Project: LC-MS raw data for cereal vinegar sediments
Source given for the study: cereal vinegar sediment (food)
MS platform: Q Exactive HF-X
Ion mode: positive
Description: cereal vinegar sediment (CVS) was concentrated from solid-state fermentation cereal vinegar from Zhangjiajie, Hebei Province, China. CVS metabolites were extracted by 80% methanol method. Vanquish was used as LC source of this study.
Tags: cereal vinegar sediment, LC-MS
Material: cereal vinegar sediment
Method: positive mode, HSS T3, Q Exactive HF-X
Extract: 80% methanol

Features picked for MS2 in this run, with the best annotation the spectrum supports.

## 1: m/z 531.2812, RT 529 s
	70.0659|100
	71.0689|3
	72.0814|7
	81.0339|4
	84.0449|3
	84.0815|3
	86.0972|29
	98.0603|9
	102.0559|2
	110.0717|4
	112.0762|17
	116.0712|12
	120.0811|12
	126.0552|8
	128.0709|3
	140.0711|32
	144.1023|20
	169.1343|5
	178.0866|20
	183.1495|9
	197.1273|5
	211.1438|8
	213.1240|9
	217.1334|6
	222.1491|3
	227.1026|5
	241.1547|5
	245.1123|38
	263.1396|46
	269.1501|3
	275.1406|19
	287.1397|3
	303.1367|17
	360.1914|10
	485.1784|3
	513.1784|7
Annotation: C27H39N4O7+; most likely C27H38N4O7 as [M+H]+. No structure assigned.
Peaks:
m/z 360.1914 C16H28N2O7+•
m/z 275.1406 C15H19N2O3+
m/z 263.1396 C14H19N2O3+
m/z 241.1547 C12H21N2O3+
m/z 213.1240 C10H17N2O3+
m/z 183.1495 C10H19N2O+
m/z 178.0866 C10H12NO2+
m/z 169.1343 C9H17N2O+
m/z 144.1023 C7H14NO2+
m/z 140.0711 C7H10NO2+
m/z 126.0552 C6H8NO2+
m/z 120.0811 C8H10N+
m/z 116.0712 C5H10NO2+
m/z 112.0762 C6H10NO+
m/z 110.0717 C5H8N3+
m/z 98.0603 C5H8NO+
m/z 86.0972 C5H12N+
m/z 72.0814 C4H10N+
m/z 70.0659 C4H8N+

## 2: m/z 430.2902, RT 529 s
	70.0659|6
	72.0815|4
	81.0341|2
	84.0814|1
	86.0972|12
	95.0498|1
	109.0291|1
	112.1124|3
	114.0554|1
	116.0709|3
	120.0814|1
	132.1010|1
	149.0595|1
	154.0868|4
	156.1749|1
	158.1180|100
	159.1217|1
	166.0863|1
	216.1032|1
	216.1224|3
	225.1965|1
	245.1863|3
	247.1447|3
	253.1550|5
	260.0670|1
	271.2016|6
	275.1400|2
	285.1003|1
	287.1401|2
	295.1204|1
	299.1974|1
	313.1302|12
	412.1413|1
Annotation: C21H40N3O6+; most likely C21H39N3O6 as [M+H]+. No structure assigned. Likely class: Carboxylic acids and derivatives.
Peaks:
m/z 253.1550 C13H21N2O3+
m/z 158.1180 C8H16NO2+
m/z 86.0972 C5H12N+
m/z 72.0815 C4H10N+
m/z 70.0659 C4H8N+

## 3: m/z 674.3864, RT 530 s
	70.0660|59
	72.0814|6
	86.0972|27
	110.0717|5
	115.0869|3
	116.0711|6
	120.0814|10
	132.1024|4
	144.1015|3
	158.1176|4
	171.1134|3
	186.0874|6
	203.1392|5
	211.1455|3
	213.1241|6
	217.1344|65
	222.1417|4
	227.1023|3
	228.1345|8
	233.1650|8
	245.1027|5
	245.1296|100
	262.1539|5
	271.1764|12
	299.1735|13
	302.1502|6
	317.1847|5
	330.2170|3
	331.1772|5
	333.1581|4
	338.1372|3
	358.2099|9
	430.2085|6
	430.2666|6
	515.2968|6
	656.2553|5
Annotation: C33H52N7O8+; most likely C33H51N7O8 as [M+H]+. No structure assigned. Likely class: Polypeptides.
Peaks:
m/z 430.2666 C19H36N5O6+
m/z 358.2099 C15H28N5O5+
m/z 299.1735 C13H23N4O4+
m/z 271.1764 C10H21N7O2+•
m/z 245.1296 C14H17N2O2+
m/z 245.1027 C11H17O6+
m/z 233.1650 C14H21N2O+
m/z 228.1345 C10H18N3O3+
m/z 217.1344 C13H17N2O+
m/z 213.1241 C10H17N2O3+
m/z 203.1392 C9H19N2O3+
m/z 186.0874 C7H12N3O3+
m/z 158.1176 C8H16NO2+
m/z 132.1024 C6H14NO2+
m/z 120.0814 C8H10N+
m/z 116.0711 C5H10NO2+
m/z 110.0717 C5H8N3+
m/z 86.0972 C5H12N+
m/z 72.0814 C4H10N+
m/z 70.0660 C4H8N+

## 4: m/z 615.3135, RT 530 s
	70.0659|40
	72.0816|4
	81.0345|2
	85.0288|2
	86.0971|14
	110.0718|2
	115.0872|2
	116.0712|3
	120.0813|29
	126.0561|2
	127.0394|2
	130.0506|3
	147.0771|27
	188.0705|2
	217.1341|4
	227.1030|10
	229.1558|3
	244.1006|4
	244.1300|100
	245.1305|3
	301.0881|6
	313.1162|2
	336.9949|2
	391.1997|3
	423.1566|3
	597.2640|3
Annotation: The ion is C30H43N6O8+. Likely class: Polypeptides.
Peaks:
m/z 301.0881 C20H13O3+
m/z 244.1300 C10H18N3O4+
m/z 227.1030 C10H15N2O4+
m/z 147.0771 C5H11N2O3+
m/z 120.0813 C8H10N+
m/z 86.0971 C5H12N+
m/z 72.0816 C4H10N+
m/z 70.0659 C4H8N+

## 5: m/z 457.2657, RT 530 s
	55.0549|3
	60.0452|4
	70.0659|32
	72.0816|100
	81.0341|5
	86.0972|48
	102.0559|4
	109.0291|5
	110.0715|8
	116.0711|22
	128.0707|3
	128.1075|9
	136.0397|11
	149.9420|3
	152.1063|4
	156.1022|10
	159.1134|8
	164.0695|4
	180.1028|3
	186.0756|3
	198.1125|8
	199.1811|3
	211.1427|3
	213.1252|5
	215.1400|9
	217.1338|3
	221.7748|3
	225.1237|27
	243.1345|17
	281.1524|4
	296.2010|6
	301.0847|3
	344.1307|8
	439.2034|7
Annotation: C21H37N4O7+; most likely C21H36N4O7 as [M+H]+. No structure assigned. Likely class: Carboxylic acids and derivatives.
Peaks:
m/z 243.1345 C11H19N2O4+
m/z 225.1237 C11H17N2O3+
m/z 215.1400 C10H19N2O3+
m/z 213.1252 C10H17N2O3+
m/z 198.1125 C10H16NO3+
m/z 159.1134 C7H15N2O2+
m/z 156.1022 C8H14NO2+
m/z 136.0397 C7H6NO2+
m/z 128.1075 C7H14NO+
m/z 116.0711 C5H10NO2+
m/z 110.0715 C5H8N3+
m/z 109.0291 C6H5O2+
m/z 102.0559 C4H8NO2+
m/z 86.0972 C5H12N+
m/z 81.0341 C5H5O+
m/z 72.0816 C4H10N+
m/z 70.0659 C4H8N+
m/z 60.0452 C2H6NO+

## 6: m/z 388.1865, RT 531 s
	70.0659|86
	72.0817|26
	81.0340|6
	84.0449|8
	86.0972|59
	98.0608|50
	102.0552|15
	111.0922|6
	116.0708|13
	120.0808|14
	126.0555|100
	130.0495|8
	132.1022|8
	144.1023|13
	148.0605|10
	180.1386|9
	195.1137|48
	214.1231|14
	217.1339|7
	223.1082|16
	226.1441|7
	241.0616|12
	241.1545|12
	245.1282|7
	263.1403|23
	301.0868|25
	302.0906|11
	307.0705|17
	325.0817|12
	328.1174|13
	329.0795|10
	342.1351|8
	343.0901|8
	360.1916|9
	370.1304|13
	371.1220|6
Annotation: C20H26N3O5+; most likely C20H25N3O5 as [M+H]+. No structure assigned. Likely class: Carboxylic acids and derivatives.
Peaks:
m/z 342.1351 C19H20NO5+
m/z 263.1403 C14H19N2O3+
m/z 241.0616 C13H9N2O3+
m/z 226.1441 C12H20NO3+
m/z 223.1082 C11H15N2O3+
m/z 217.1339 C13H17N2O+
m/z 214.1231 C14H16NO+
m/z 195.1137 C10H15N2O2+
m/z 180.1386 C11H18NO+
m/z 148.0605 C5H10NO4+
m/z 144.1023 C7H14NO2+
m/z 132.1022 C6H14NO2+
m/z 130.0495 C5H8NO3+
m/z 126.0555 C6H8NO2+
m/z 120.0808 C8H10N+
m/z 116.0708 C5H10NO2+
m/z 111.0922 C6H11N2+
m/z 102.0552 C4H8NO2+
m/z 98.0608 C5H8NO+
m/z 86.0972 C5H12N+
m/z 84.0449 C4H6NO+
m/z 81.0340 C5H5O+
m/z 72.0817 C4H10N+
m/z 70.0659 C4H8N+

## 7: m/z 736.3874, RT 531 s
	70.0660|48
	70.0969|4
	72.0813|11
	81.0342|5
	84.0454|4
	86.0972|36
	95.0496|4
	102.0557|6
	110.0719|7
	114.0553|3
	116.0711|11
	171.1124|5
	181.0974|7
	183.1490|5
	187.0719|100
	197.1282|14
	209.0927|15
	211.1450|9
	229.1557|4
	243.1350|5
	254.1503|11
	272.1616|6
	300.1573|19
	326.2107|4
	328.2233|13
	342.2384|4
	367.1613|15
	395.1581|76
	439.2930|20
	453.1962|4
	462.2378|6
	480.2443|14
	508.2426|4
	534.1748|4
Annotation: C34H54N7O11+; most likely C34H53N7O11 as [M+H]+. No structure assigned.
Peaks:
m/z 508.2426 C23H34N5O8+
m/z 480.2443 C17H34N7O9+
m/z 395.1581 C17H23N4O7+
m/z 367.1613 C15H27O10+
m/z 328.2233 C14H28N6O3+•
m/z 272.1616 C12H22N3O4+
m/z 254.1503 C12H20N3O3+
m/z 243.1350 C11H19N2O4+
m/z 229.1557 C11H21N2O3+
m/z 211.1450 C11H19N2O2+
m/z 209.0927 C10H13N2O3+
m/z 197.1282 C8H15N5O+•
m/z 187.0719 C7H11N2O4+
m/z 181.0974 C9H13N2O2+
m/z 116.0711 C5H10NO2+
m/z 110.0719 C5H8N3+
m/z 102.0557 C4H8NO2+
m/z 86.0972 C5H12N+
m/z 84.0454 C4H6NO+
m/z 81.0342 C5H5O+
m/z 72.0813 C4H10N+
m/z 70.0660 C4H8N+

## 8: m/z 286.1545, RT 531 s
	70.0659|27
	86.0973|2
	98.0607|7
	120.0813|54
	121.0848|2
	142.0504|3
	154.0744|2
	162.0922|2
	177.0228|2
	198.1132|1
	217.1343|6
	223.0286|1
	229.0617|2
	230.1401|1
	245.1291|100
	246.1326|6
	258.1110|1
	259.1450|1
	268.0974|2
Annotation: Tentative composition C16H20N3O2+.
Peaks:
m/z 245.1291 C14H17N2O2+
m/z 217.1343 C13H17N2O+
m/z 120.0813 C8H10N+
m/z 98.0607 C5H8NO+
m/z 70.0659 C4H8N+

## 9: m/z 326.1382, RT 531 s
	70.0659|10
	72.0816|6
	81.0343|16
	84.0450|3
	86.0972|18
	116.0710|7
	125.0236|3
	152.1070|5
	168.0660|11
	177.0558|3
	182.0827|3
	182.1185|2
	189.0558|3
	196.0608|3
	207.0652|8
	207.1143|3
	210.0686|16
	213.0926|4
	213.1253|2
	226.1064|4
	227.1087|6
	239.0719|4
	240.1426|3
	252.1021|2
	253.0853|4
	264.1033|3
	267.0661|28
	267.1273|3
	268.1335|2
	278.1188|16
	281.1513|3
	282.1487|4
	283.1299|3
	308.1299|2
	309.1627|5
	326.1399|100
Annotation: The ion is C19H20NO4+.
Peaks:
m/z 326.1399 C19H20NO4+ precursor
m/z 308.1299 C19H18NO3+
m/z 278.1188 C18H16NO2+
m/z 268.1335 C17H18NO2+
m/z 267.1273 C17H17NO2+•
m/z 267.0661 C16H11O4+
m/z 264.1033 C17H14NO2+
m/z 252.1021 C16H14NO2+
m/z 239.0719 C15H11O3+
m/z 213.0926 C14H13O2+
m/z 210.0686 C14H10O2+•
m/z 207.0652 C11H11O4+
m/z 196.0608 C9H10NO4+
m/z 189.0558 C11H9O3+
m/z 182.0827 C9H12NO3+
m/z 177.0558 C10H9O3+
m/z 168.0660 C8H10NO3+
m/z 152.1070 C9H14NO+
m/z 125.0236 C6H5O3+
m/z 116.0710 C5H10NO2+
m/z 86.0972 C5H12N+
m/z 84.0450 C4H6NO+
m/z 81.0343 C5H5O+
m/z 72.0816 C4H10N+
m/z 70.0659 C4H8N+

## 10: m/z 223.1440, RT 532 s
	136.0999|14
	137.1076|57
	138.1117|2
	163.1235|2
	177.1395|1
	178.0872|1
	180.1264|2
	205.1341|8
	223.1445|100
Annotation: The ion is C12H19N2O2+.
Peaks:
m/z 223.1445 C12H19N2O2+ precursor
m/z 205.1341 C12H17N2O+
m/z 137.1076 C8H13N2+
m/z 136.0999 C8H12N2+•

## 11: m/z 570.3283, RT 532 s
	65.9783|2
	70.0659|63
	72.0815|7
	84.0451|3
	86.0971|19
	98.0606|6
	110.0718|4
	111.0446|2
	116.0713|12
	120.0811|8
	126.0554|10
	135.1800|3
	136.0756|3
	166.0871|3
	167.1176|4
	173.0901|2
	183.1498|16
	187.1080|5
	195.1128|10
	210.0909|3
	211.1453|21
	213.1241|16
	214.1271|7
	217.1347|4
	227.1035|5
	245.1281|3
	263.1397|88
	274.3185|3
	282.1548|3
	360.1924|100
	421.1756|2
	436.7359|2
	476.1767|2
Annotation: C30H44N5O6+; most likely C30H43N5O6 as [M+H]+. No structure assigned. Likely class: Polypeptides.
Peaks:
m/z 360.1924 C19H26N3O4+
m/z 263.1397 C14H19N2O3+
m/z 227.1035 C10H15N2O4+
m/z 217.1347 C13H17N2O+
m/z 213.1241 C10H17N2O3+
m/z 211.1453 C11H19N2O2+
m/z 195.1128 C10H15N2O2+
m/z 187.1080 C8H15N2O3+
m/z 183.1498 C10H19N2O+
m/z 126.0554 C6H8NO2+
m/z 120.0811 C8H10N+
m/z 116.0713 C5H10NO2+
m/z 110.0718 C5H8N3+
m/z 98.0606 C5H8NO+
m/z 86.0971 C5H12N+
m/z 72.0815 C4H10N+
m/z 70.0659 C4H8N+

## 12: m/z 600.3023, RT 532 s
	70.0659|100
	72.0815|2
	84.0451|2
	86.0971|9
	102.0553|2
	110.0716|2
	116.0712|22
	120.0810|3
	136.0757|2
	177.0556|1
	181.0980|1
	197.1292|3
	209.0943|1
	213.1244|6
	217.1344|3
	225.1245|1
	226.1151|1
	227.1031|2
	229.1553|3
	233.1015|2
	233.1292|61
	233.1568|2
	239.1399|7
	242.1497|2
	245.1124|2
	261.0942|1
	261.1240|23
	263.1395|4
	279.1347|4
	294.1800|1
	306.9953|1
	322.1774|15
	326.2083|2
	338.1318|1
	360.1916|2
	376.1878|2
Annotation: The ion is C30H42N5O8+. Likely class: Polypeptides.
Peaks:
m/z 322.1774 C16H24N3O4+
m/z 279.1347 C14H19N2O4+
m/z 263.1395 C14H19N2O3+
m/z 261.1240 C14H17N2O3+
m/z 239.1399 C12H19N2O3+
m/z 233.1292 C13H17N2O2+
m/z 213.1244 C10H17N2O3+
m/z 116.0712 C5H10NO2+
m/z 86.0971 C5H12N+
m/z 70.0659 C4H8N+

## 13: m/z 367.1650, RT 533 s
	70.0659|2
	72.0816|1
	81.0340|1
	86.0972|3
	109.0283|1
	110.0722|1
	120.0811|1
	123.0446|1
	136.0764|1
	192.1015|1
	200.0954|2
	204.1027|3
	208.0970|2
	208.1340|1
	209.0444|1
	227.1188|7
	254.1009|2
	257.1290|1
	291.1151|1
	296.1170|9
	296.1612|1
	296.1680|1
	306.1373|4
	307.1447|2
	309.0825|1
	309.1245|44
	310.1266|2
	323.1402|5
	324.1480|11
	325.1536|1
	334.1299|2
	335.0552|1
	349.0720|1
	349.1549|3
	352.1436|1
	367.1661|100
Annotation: The ion is C21H23N2O4+.
Peaks:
m/z 367.1661 C21H23N2O4+ precursor
m/z 324.1480 C19H20N2O3+•
m/z 323.1402 C19H19N2O3+
m/z 309.1245 C18H17N2O3+
m/z 307.1447 C19H19N2O2+
m/z 296.1170 C17H16N2O3+•
m/z 227.1188 C14H15N2O+
m/z 204.1027 C12H14NO2+
m/z 86.0972 C5H12N+
m/z 70.0659 C4H8N+

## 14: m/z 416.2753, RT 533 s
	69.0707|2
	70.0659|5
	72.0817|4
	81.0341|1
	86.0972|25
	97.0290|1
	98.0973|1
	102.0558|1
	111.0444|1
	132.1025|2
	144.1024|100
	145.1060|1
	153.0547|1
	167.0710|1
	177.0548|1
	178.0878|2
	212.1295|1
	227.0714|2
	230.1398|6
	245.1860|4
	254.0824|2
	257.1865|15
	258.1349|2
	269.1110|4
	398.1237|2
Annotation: C20H38N3O6+; most likely C20H37N3O6 as [M+H]+. No structure assigned.
Peaks:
m/z 257.1865 C13H25N2O3+
m/z 230.1398 C11H20NO4+
m/z 144.1024 C7H14NO2+
m/z 86.0972 C5H12N+
m/z 72.0817 C4H10N+
m/z 70.0659 C4H8N+

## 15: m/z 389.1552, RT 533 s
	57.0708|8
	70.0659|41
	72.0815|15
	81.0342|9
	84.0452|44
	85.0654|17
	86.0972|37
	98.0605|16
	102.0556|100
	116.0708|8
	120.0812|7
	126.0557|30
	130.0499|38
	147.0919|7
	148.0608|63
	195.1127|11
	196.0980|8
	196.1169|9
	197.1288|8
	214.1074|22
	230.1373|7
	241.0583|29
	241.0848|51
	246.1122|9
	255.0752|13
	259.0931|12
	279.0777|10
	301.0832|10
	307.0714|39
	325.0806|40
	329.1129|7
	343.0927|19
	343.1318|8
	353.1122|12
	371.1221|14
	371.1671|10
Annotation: C16H25N2O9+; most likely C16H24N2O9 as [M+H]+. No structure assigned. Likely class: Carboxylic acids and derivatives.
Peaks:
m/z 371.1221 C16H21NO9+•
m/z 353.1122 C16H19NO8+•
m/z 325.0806 C14H15NO8+•
m/z 301.0832 C15H13N2O5+
m/z 259.0931 C10H15N2O6+
m/z 255.0752 C11H13NO6+•
m/z 241.0583 C10H11NO6+•
m/z 214.1074 C10H16NO4+
m/z 197.1288 C10H17N2O2+
m/z 196.0980 C10H14NO3+
m/z 195.1127 C10H15N2O2+
m/z 148.0608 C5H10NO4+
m/z 147.0919 C9H11N2+
m/z 130.0499 C5H8NO3+
m/z 126.0557 C6H8NO2+
m/z 120.0812 C8H10N+
m/z 116.0708 C5H10NO2+
m/z 102.0556 C4H8NO2+
m/z 98.0605 C5H8NO+
m/z 86.0972 C5H12N+
m/z 85.0654 C5H9O+
m/z 84.0452 C4H6NO+
m/z 81.0342 C5H5O+
m/z 72.0815 C4H10N+
m/z 70.0659 C4H8N+
m/z 57.0708 C4H9+

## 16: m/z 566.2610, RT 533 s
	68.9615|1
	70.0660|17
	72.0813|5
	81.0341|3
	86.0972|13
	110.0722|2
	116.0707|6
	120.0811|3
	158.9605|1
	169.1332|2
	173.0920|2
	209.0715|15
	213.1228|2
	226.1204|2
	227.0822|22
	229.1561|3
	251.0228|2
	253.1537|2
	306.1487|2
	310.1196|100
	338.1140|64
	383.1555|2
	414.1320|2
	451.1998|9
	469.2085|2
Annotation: C29H36N5O7+; most likely C29H35N5O7 as [M+H]+. No structure assigned. Likely class: Carboxylic acids and derivatives.
Possible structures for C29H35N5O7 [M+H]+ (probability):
Cc1nc(C(=O)NC(CCC(=O)O)C(=O)NC(CC(C)C)C(=O)N2CCCC2C(=O)O)cc2c1[nH]c1ccccc12 (in silico) (0.07)
CCC(C)C(NC(=O)C(CCC(=O)O)NC(=O)c1cc2c([nH]c3ccccc32)c(C)n1)C(=O)N1CCCC1C(=O)O (in silico) (0.07)
none of these (0.86)
Peaks:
m/z 451.1998 C24H27N4O5+
m/z 338.1140 C18H16N3O4+
m/z 310.1196 C17H16N3O3+
m/z 227.0822 C13H11N2O2+
m/z 209.0715 C13H9N2O+
m/z 116.0707 C5H10NO2+
m/z 86.0972 C5H12N+
m/z 72.0813 C4H10N+
m/z 70.0660 C4H8N+

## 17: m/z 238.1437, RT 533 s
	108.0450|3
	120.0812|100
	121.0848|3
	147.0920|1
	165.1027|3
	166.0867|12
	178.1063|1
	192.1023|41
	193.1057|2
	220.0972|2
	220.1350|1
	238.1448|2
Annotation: C13H20NO3+; most likely C13H19NO3 as [M+H]+. No structure assigned. Likely class: Carboxylic acids and derivatives.
Peaks:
m/z 238.1448 C13H20NO3+ precursor
m/z 192.1023 C11H14NO2+
m/z 166.0867 C9H12NO2+
m/z 120.0812 C8H10N+

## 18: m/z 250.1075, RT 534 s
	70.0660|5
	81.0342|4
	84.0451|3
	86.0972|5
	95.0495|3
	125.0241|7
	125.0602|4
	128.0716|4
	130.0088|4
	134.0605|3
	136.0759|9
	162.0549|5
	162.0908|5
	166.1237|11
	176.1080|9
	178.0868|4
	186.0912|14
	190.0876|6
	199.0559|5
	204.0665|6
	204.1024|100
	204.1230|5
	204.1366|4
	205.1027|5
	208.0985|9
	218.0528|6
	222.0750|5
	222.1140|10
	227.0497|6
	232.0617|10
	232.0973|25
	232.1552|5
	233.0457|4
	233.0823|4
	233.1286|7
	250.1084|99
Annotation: The ion is C13H16NO4+.
Peaks:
m/z 250.1084 C13H16NO4+ precursor
m/z 232.0973 C13H14NO3+
m/z 222.1140 C12H16NO3+
m/z 208.0985 C11H14NO3+
m/z 204.1024 C12H14NO2+
m/z 204.0665 C11H10NO3+
m/z 190.0876 C11H12NO2+
m/z 186.0912 C12H12NO+
m/z 178.0868 C10H12NO2+
m/z 176.1080 C11H14NO+
m/z 166.1237 C10H16NO+
m/z 162.0549 C9H8NO2+
m/z 136.0759 C8H10NO+
m/z 125.0602 C7H9O2+
m/z 125.0241 C6H5O3+
m/z 86.0972 C5H12N+
m/z 81.0342 C5H5O+
m/z 70.0660 C4H8N+
